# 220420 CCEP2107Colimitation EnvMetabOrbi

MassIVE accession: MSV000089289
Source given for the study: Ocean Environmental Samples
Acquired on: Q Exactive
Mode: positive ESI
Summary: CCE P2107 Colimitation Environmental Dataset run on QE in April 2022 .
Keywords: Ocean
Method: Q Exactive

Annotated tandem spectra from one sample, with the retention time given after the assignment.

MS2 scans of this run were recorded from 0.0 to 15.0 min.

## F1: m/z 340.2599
96.0808 [20] C6H10N+
113.1074 [10] C6H13N2+
114.0915 [20] C6H12NO+
209.1651 [51] C12H21N2O+
226.1917 [6] C12H24N3O+
227.1756 [22] C12H23N2O2+
305.1401 [2]
322.2493 [100] C18H32N3O2+ (loss of H2O)
323.1526 [2]
340.2593 [88] C18H34N3O3+ (precursor)
Assignment: Composition C18H34N3O3+; not identified further. Estimated probability 0.99. Observed at 3.6 min.

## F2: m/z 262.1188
89.0710 [11] C3H9N2O+
100.0393 [27] C4H6NO2+
117.0658 [12] C4H9N2O2+
118.0652 [5] C8H8N+
134.0601 [5] C8H8NO+
146.0601 [100] C9H8NO+
163.0867 [3]
234.1242 [4]
262.1181 [3] C13H16N3O3+ (precursor)
Assignment: C13H16N3O3+; most likely C13H15N3O3 as [M+H]+. No structure assigned. Estimated probability 0.78. Observed at 3.9 min.

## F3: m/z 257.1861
81.0701 [7] C6H9+
98.0965 [100] C6H12N+
100.0757 [6] C5H10NO+
111.0441 [5] C6H7O2+
128.0707 [8] C6H10NO2+
130.1226 [2]
180.1384 [5] C11H18NO+ (loss of C2H7NO2)
208.1333 [20] C12H18NO2+ (loss of CH7NO)
212.1646 [11] C12H22NO2+ (loss of CH3NO)
222.1490 [5] C13H20NO2+ (loss of H2O + NH3)
225.1599 [5] C12H21N2O2+ (loss of CH4O)
239.1173 [5]
240.1595 [15] C13H22NO3+ (loss of NH3)
Assignment: C13H25N2O3+; most likely C13H24N2O3 as [M+H]+. No structure assigned. Estimated probability 0.89. Observed at 4.2 min.

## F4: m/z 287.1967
83.0858 [5] C6H11+
100.1121 [34] C6H14N+
111.0442 [3]
142.1228 [100] C8H16NO+
159.1493 [12] C8H19N2O+
182.1543 [4] C11H20NO+
210.1491 [21] C12H20NO2+ (loss of C2H7NO2)
228.1596 [16] C12H22NO3+ (loss of C2H5NO)
241.1914 [3]
252.1270 [2]
269.0926 [3]
269.1286 [6]
269.1864 [61] C14H25N2O3+ (loss of H2O)
270.1115 [6]
Assignment: C14H27N2O4+; most likely C14H26N2O4 as [M+H]+. No structure assigned. Estimated probability 0.95. Observed at 3.8 min.
Candidates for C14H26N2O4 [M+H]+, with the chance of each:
  CC(=O)NCCCCCCNC(=O)CCCCC(=O)O (in silico) 17%
  other 83%

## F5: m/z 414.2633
105.0699 [4] C8H9+
158.0965 [14] C11H12N+
160.1121 [5] C11H14N+
172.1121 [3] C12H14N+
198.1277 [4] C14H16N+
200.1433 [4] C14H18N+
211.1354 [5] C15H17N+•
212.1434 [14] C15H18N+
214.1590 [9] C15H20N+
215.1669 [10] C15H21N+•
224.1435 [6] C16H18N+
378.2430 [13] C25H32NO2+ (loss of 2 H2O)
396.2535 [42] C25H34NO3+ (loss of H2O)
414.2643 [100] C25H36NO4+ (precursor)
Assignment: Composition C25H36NO4+; not identified further. Estimated probability 0.98. Observed at 4.5 min.

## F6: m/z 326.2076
83.0857 [19] C6H11+
89.0598 [43]
100.0394 [54] C4H6NO2+
114.0914 [27] C6H12NO+
115.0755 [32] C6H11O2+
131.1179 [30] C6H15N2O+
133.0860 [33]
182.1177 [83] C10H16NO2+
199.1442 [21] C10H19N2O2+
281.1865 [24] C15H25N2O3+ (loss of CH3NO)
291.1237 [17]
309.1369 [24]
309.1813 [100] C16H25N2O4+ (loss of NH3)
326.2123 [25]
Assignment: Composition C16H28N3O4+; not identified further. Estimated probability 0.98. Observed at 3.9 min.

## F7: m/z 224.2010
86.0602 [6] C4H8NO+
88.0758 [91] C4H10NO+
100.0758 [17] C5H10NO+
131.1068 [6]
138.1278 [52] C9H16N+ (loss of C5H10O)
154.1227 [15] C9H16NO+ (loss of C5H10)
156.1385 [80] C9H18NO+ (loss of C5H8)
164.1055 [6]
178.1221 [5]
206.1173 [11]
206.1538 [6]
207.1023 [5]
215.1776 [5]
224.2011 [100] C14H26NO+ (precursor)
Assignment: C14H26NO+; most likely C14H25NO as [M+H]+. No structure assigned. Estimated probability 0.84. Observed at 4.5 min.

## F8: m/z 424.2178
79.0545 [9] C6H7+
81.0701 [3]
93.0700 [4]
103.0391 [3]
107.0856 [10] C8H11+
125.0962 [13] C8H13O+
135.0805 [14] C9H11O+
153.0911 [22] C9H13O2+
184.0736 [2]
227.1280 [100] C12H19O4+
343.1547 [2]
371.1470 [4]
389.1621 [6]
407.1756 [5]
Assignment: C18H34NO10+; most likely C18H30O10 as [M+NH4]+. No structure assigned. Estimated probability 0.96. Observed at 4.2 min.

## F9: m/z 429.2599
86.0967 [6] C5H12N+
119.0857 [6] C9H11+
121.0649 [7] C8H9O+
124.0758 [11] C7H10NO+
147.1170 [12] C11H15+
148.0756 [11] C9H10NO+
166.0863 [22] C9H12NO2+
192.1383 [7] C12H18NO+
202.1075 [6] C9H16NO4+
375.2283 [16] C21H31N2O4+ (loss of 3 H2O)
393.2385 [47] C21H33N2O5+ (loss of 2 H2O)
394.1572 [6]
411.2494 [100] C21H35N2O6+ (loss of H2O)
429.2558 [30] C21H37N2O7+ (precursor)
Assignment: C21H37N2O7+; most likely C21H36N2O7 as [M+H]+. No structure assigned. Estimated probability 0.97. Observed at 4.0 min.

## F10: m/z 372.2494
89.0598 [9]
100.1121 [15] C6H14N+
111.0441 [9] C6H7O2+
117.0547 [18] C5H9O3+
128.0707 [16] C6H10NO2+
182.1541 [27] C11H20NO+
210.1491 [100] C12H20NO2+
227.1756 [12] C12H23N2O2+
228.1597 [18] C12H22NO3+
245.1862 [10] C12H25N2O3+
337.2123 [31] C18H29N2O4+ (loss of H2O + NH3)
354.2393 [13] C18H32N3O4+ (loss of H2O)
355.2248 [14]
372.2513 [10] C18H34N3O5+ (precursor)
Assignment: C18H34N3O5+; most likely C18H33N3O5 as [M+H]+. No structure assigned. Likely class: Fatty Acyls. Estimated probability 0.76. Observed at 3.8 min.

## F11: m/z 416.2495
87.0442 [24] C4H7O2+
89.0598 [74] C4H9O2+
99.0804 [5] C6H11O+
103.0755 [5] C5H11O2+
104.1071 [7]
117.0547 [100] C5H9O3+
131.0705 [6] C6H11O3+
133.0860 [50]
161.0813 [10] C7H13O4+
177.1124 [12] C8H17O4+
363.1468 [7]
381.1529 [6]
399.2244 [6]
399.2697 [6]
Assignment: C17H38NO10+; most likely C17H34O10 as [M+NH4]+. No structure assigned. Estimated probability 0.94. Observed at 4.2 min.
Candidates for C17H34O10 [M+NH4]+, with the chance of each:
  COC(=O)COCCOCCOCCOCCOCCOCCOCCO 10%
  O=C(O)CCOCCOCCOCCOCCOCCOCCOCCO 9%
  other 81%

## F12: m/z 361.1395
86.0966 [94] C5H12N+
178.0858 [11] C10H12NO2+
227.1193 [12]
255.1130 [42] C15H15N2O2+
273.1235 [100] C15H17N2O3+ (loss of C3H4O3)
283.1076 [41] C16H15N2O3+ (loss of C2H6O3)
301.1184 [41] C16H17N2O4+ (loss of C2H4O2)
315.1335 [11] C17H19N2O4+ (loss of CH2O2)
329.1507 [9]
330.1378 [8]
333.1447 [18] C17H21N2O5+ (loss of CO)
343.1275 [18]
343.1669 [32]
361.1384 [47] C18H21N2O6+ (precursor)
Assignment: C18H21N2O6+; most likely C18H20N2O6 as [M+H]+. No structure assigned. Estimated probability 0.88. Observed at 4.3 min.
Candidates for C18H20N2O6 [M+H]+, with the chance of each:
  CC1=C(CCC(=O)O)C(=Cc2[nH]c(C=O)c(C)c2CCC(=O)O)NC1=O (in silico) 9%
  Cc1c(-c2[nH]c(C=O)c(CCC(=O)O)c2C)[nH]c(C=O)c1CCC(=O)O (in silico) 3%
  Cc1c(C=O)[nH]c(-c2[nH]c(C=O)c(C)c2CCC(=O)O)c1CCC(=O)O (in silico) 3%
  other 85%

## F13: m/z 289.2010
83.0858 [15] C6H11+
93.0700 [21] C7H9+
107.0857 [49] C8H11+
123.1169 [56] C9H15+
125.0963 [19] C8H13O+
133.1013 [19]
139.0755 [30] C8H11O2+
151.1120 [26] C10H15O+
153.0912 [100] C9H13O2+
169.1225 [94] C10H17O2+
179.1069 [40]
197.1174 [16]
209.1538 [17] C13H21O2+ (loss of C2H8O3)
215.1282 [15] C11H19O4+ (loss of C4H10O)
Assignment: C15H29O5+; most likely C15H28O5 as [M+H]+. No structure assigned. Estimated probability 0.91. Observed at 4.6 min.

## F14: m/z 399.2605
100.0758 [5] C5H10NO+
100.1122 [14] C6H14N+
111.0441 [10] C6H7O2+
128.0707 [16] C6H10NO2+
182.1541 [27] C11H20NO+
210.1491 [100] C12H20NO2+
227.1759 [7] C12H23N2O2+
228.1598 [6] C12H22NO3+
255.1704 [10] C13H23N2O3+
272.1969 [7] C13H26N3O3+
337.2125 [25] C18H29N2O4+ (loss of CH6N2O)
354.2390 [18] C18H32N3O4+ (loss of CH3NO)
382.2334 [13] C19H32N3O5+ (loss of NH3)
399.2610 [13] C19H35N4O5+ (precursor)
Assignment: C19H35N4O5+; most likely C19H34N4O5 as [M+H]+. No structure assigned. Estimated probability 0.89. Observed at 3.9 min.

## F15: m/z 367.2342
111.0553 [13] C5H7N2O+
135.0554 [9] C7H7N2O+
141.0658 [16] C6H9N2O2+
142.0503 [10] C6H8NO3+
153.0660 [18] C7H9N2O2+
196.1336 [8] C11H18NO2+
198.1491 [17] C11H20NO2+
209.1650 [19] C12H21N2O+
223.1444 [100] C12H19N2O2+
240.1709 [15] C12H22N3O2+
332.1974 [18] C18H26N3O3+ (loss of H2O + NH3)
350.1642 [11]
350.2072 [58] C18H28N3O4+ (loss of NH3)
367.2308 [41] C18H31N4O4+ (precursor)
Assignment: Composition C18H31N4O4+; not identified further. Estimated probability 0.99. Observed at 3.9 min.

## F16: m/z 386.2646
89.0599 [9]
100.1121 [17] C6H14N+
111.0442 [11] C6H7O2+
114.0915 [14] C6H12NO+
128.0707 [13] C6H10NO2+
182.1541 [25] C11H20NO+
210.1491 [100] C12H20NO2+
228.1598 [12] C12H22NO3+
242.1754 [18] C13H24NO3+
259.2019 [13] C13H27N2O3+
337.2126 [23] C18H29N2O4+ (loss of CH7NO)
351.1442 [10]
369.2386 [24] C19H33N2O5+ (loss of NH3)
386.2673 [22] C19H36N3O5+ (precursor)
Assignment: C19H36N3O5+; most likely C19H35N3O5 as [M+H]+. No structure assigned. Estimated probability 0.90. Observed at 4.6 min.

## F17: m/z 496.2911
86.0966 [23] C5H12N+
95.0492 [17] C6H7O+
109.0648 [14] C7H9O+
120.0810 [17] C8H10N+
124.0762 [14] C7H10NO+
161.0963 [17] C11H13O+
163.0756 [15] C10H11O2+
237.1124 [19] C13H17O4+
443.1673 [25]
460.2689 [22] C26H38NO6+ (loss of 2 H2O)
461.1817 [23]
478.2810 [100] C26H40NO7+ (loss of H2O)
479.1876 [19]
496.2893 [32] C26H42NO8+ (precursor)
Assignment: Ion formula probably C26H42NO8+. Estimated probability 0.81. Observed at 4.2 min.

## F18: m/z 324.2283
82.0654 [11] C5H8N+
110.0602 [74] C6H8NO+
139.0755 [7] C8H11O2+
180.1384 [100] C11H18NO+
197.1650 [12] C11H21N2O+
271.1335 [5]
289.1082 [5]
289.1440 [11]
306.1357 [7]
306.1713 [7]
307.1195 [10]
307.1563 [17]
307.2019 [57] C17H27N2O3+ (loss of NH3)
324.2239 [28]
Assignment: Composition C17H30N3O3+; not identified further. Estimated probability 0.97. Observed at 4.6 min.

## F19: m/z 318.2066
114.0915 [5] C6H12NO+
188.1017 [2]
218.1118 [4]
244.1285 [3]
244.1696 [4] C16H22NO+ (loss of C3H6O2)
245.1777 [12] C16H23NO+•
265.1432 [2]
273.1229 [2]
273.1823 [2]
274.2166 [2] C18H28NO+ (loss of CO2)
283.1179 [2]
300.1608 [2]
300.1969 [3] C19H26NO2+ (loss of H2O)
318.2068 [100] C19H28NO3+ (precursor)
Assignment: Composition C19H28NO3+; not identified further. Estimated probability 0.99. Observed at 3.7 min.

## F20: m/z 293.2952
84.0810 [30] C5H10N+
86.0966 [10] C5H12N+
138.1279 [31] C9H16N+
140.1435 [17] C9H18N+
152.1435 [17] C10H18N+
154.1592 [41] C10H20N+
155.1544 [15] C9H19N2+
222.2219 [100] C15H28N+ (loss of C4H9N)
223.2171 [16] C14H27N2+ (loss of C5H10)
225.2328 [18] C14H29N2+ (loss of C5H8)
248.1283 [7]
275.1380 [9]
276.1231 [11]
293.2953 [80] C19H37N2+ (precursor)
Assignment: Composition C19H37N2+; not identified further. Estimated probability 1.00. Observed at 4.3 min.

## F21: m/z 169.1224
81.0701 [4]
91.0543 [3]
93.0699 [6] C7H9+ (loss of C3H8O2)
105.0699 [4]
107.0856 [100] C8H11+ (loss of C2H6O2)
109.0648 [5] C7H9O+ (loss of C3H8O)
109.1012 [10] C8H13+ (loss of C2H4O2)
111.0804 [3]
123.1168 [10] C9H15+ (loss of CH2O2)
125.1074 [2]
127.1118 [2]
133.1012 [4]
151.1119 [24] C10H15O+ (loss of H2O)
169.1222 [4] C10H17O2+ (precursor)
Assignment: C10H17O2+; most likely C10H16O2 as [M+H]+. No structure assigned. Estimated probability 0.94. Observed at 4.4 min.
Candidates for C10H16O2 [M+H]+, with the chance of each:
  Geranic acid, CC(C)=CCCC(C)=CC(=O)O 20%
  5-(4-methylpent-3-enyl)oxolan-2-one, CC(C)=CCCC1CCC(=O)O1 6%
  UNII-X12NB2ST6R, CCC=CCCC1CCC(=O)O1 4%
  eldanolide, CC(C)=CCC1OC(=O)CC1C 4%
  other 66%

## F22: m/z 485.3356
100.1121 [25] C6H14N+
114.0915 [60] C6H12NO+
128.0707 [11] C6H10NO2+
182.1541 [17] C11H20NO+
209.1650 [18] C12H21N2O+
210.1491 [74] C12H20NO2+
227.1756 [12] C12H23N2O2+
244.2021 [12] C12H26N3O2+
318.2431 [25] C20H32NO2+
337.2126 [22] C18H29N2O4+
354.2389 [11] C18H32N3O4+
467.3228 [10] C24H43N4O5+ (loss of H2O)
468.3077 [12] C24H42N3O6+ (loss of NH3)
485.3309 [100] C24H45N4O6+ (precursor)
Assignment: C24H45N4O6+; most likely C24H44N4O6 as [M+H]+. No structure assigned. Estimated probability 0.97. Observed at 4.2 min.

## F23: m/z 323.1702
83.0493 [10] C5H7O+
111.0441 [30] C6H7O2+
124.0758 [7]
129.0546 [8] C6H9O3+
154.0862 [7]
155.0704 [48] C8H11O3+
173.0812 [60] C8H13O4+
199.0963 [8]
217.1073 [100] C10H17O5+
261.1330 [7] C12H21O6+ (loss of C2H6O2)
273.1233 [7]
291.1342 [11]
305.1476 [16]
306.1346 [15]
Assignment: Composition C14H27O8+; not identified further. Estimated probability 1.00. Observed at 4.1 min.

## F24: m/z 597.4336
100.1123 [24] C6H14N+
128.0708 [12] C6H10NO2+
182.1540 [21] C11H20NO+
209.1651 [24] C12H21N2O+
210.1491 [100] C12H20NO2+
227.1758 [14] C12H23N2O2+
244.2034 [16]
256.1908 [14] C14H26NO3+
336.2281 [14] C18H30N3O3+
337.2134 [19] C18H29N2O4+
354.2392 [19] C18H32N3O4+
470.3707 [14] C24H48N5O4+
580.4073 [37] C30H54N5O6+ (loss of NH3)
597.4333 [52] C30H57N6O6+ (precursor)
Assignment: C30H57N6O6+; most likely C30H56N6O6 as [M+H]+. No structure assigned. Likely class: Fatty Acyls. Estimated probability 0.92. Observed at 4.3 min.
Candidates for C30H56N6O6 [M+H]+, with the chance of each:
  NC(=O)CCCCC(=O)NCCCCCCNC(=O)CCCCC(=O)NCCCCCCNC(=O)CCCCC(N)=O (in silico) 14%
  other 86%

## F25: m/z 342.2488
75.0443 [61] C3H7O2+
91.0391 [9] C3H7O3+
97.0649 [22] C6H9O+
99.0805 [22] C6H11O+
113.0598 [30] C6H9O2+
115.0755 [60] C6H11O2+
117.0911 [15] C6H13O2+
133.0860 [100]
173.1174 [46] C9H17O3+
191.1279 [47]
249.1700 [16] C12H25O5+ (loss of C3H11NO2)
267.1805 [13] C12H27O6+ (loss of C3H9NO)
307.1183 [8]
325.2223 [83] C15H33O7+ (loss of NH3)
Assignment: C15H36NO7+; most likely C15H32O7 as [M+NH4]+. No structure assigned. Estimated probability 0.99. Observed at 4.3 min.
Candidates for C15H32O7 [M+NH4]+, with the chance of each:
  CC(O)COCC(COCC(C)OCC(C)O)OCC(C)O 12%
  other 88%

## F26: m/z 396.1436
158.0602 [100] C10H8NO+
205.0499 [6] C11H9O4+
220.0732 [15] C12H12O4+•
330.0762 [8] C20H12NO4+ (loss of C2H10O2)
343.1539 [6]
346.1076 [15] C21H16NO4+ (loss of CH6O2)
348.0871 [8] C20H14NO5+ (loss of C2H8O)
360.1226 [19] C22H18NO4+ (loss of 2 H2O)
361.1273 [7]
361.1647 [9]
378.1335 [49] C22H20NO5+ (loss of H2O)
379.1384 [8]
379.1765 [7]
396.1441 [49] C22H22NO6+ (precursor)
Assignment: C22H22NO6+; most likely C22H21NO6 as [M+H]+. No structure assigned. Estimated probability 0.92. Observed at 4.5 min.

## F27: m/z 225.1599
93.0699 [15] C7H9+
98.0965 [100] C6H12N+
100.0758 [12] C5H10NO+
107.0856 [17] C8H11+
121.1012 [12]
123.0805 [15] C8H11O+
128.0706 [11] C6H10NO2+ (loss of C6H11N)
147.1169 [13] C11H15+ (loss of CH6N2O2)
149.0962 [19] C10H13O+ (loss of C2H8N2O)
180.1384 [21] C11H18NO+ (loss of CH3NO)
207.1000 [11]
207.1375 [26]
208.1333 [36] C12H18NO2+ (loss of NH3)
225.1637 [14]
Assignment: Composition C12H21N2O2+; not identified further. Estimated probability 0.97. Observed at 4.2 min.

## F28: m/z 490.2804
86.0965 [3]
124.1122 [2]
136.1121 [2]
160.1122 [15] C11H14N+
180.1384 [2]
436.2501 [3]
454.2582 [7] C27H36NO5+ (loss of 2 H2O)
472.2700 [100] C27H38NO6+ (loss of H2O)
490.2824 [63] C27H40NO7+ (precursor)
Assignment: C27H40NO7+; most likely C27H39NO7 as [M+H]+. No structure assigned. Estimated probability 0.80. Observed at 3.6 min.
